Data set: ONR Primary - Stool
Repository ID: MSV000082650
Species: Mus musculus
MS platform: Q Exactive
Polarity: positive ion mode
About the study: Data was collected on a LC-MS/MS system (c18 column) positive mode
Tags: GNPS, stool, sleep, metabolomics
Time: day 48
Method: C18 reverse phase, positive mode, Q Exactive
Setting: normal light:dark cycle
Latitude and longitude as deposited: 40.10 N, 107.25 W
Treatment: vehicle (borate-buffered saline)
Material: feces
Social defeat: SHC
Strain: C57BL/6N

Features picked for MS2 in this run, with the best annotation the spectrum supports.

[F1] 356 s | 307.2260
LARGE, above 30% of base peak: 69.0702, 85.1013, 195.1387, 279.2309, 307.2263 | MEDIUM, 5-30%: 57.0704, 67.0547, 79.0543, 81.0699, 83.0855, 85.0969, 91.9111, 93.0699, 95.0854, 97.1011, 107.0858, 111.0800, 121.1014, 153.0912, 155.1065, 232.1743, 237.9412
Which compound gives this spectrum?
Ion formula C19H31O3+; adduct and structure open. (p = 0.99).
Assigned peaks: 57.0704 C4H9+ | 67.0547 C5H7+ | 69.0702 C5H9+ | 79.0543 C6H7+ | 81.0699 C6H9+ | 83.0855 C6H11+ | 85.1013 C6H13+ | 93.0699 C7H9+ | 95.0854 C7H11+ | 97.1011 C7H13+ | 107.0858 C8H11+ | 111.0800 C7H11O+ | 121.1014 C9H13+ | 153.0912 C9H13O2+ | 155.1065 C9H15O2+ | 195.1387 C12H19O2+ | 279.2309 C18H31O2+ (CO lost) | 307.2263 C19H31O3+ (precursor)

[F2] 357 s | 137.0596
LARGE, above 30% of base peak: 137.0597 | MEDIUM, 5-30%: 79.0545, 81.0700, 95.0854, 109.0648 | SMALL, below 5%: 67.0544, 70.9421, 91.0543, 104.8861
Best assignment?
Ion formula C8H9O2+; adduct and structure open. (p = 1.00).
Assigned peaks: 67.0544 C5H7+ (C3H2O2 lost) | 79.0545 C6H7+ (C2H2O2 lost) | 81.0700 C6H9+ (C2O2 lost) | 91.0543 C7H7+ (CH2O2 lost) | 109.0648 C7H9O+ (CO lost) | 137.0597 C8H9O2+ (precursor)

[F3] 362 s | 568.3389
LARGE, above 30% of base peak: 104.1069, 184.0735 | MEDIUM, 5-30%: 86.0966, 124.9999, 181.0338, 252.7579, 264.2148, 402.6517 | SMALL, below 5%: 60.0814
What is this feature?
lysophosphatidylcholine; LPC 22:6; C30H50NO7P; [M+H]+. The chain is known only by its carbons and double bonds.
Assigned peaks: 60.0814 C3H10N+ | 86.0966 C5H12N+ | 104.1069 C5H14NO+ | 124.9999 C2H6O4P+ | 184.0735 C5H15NO4P+
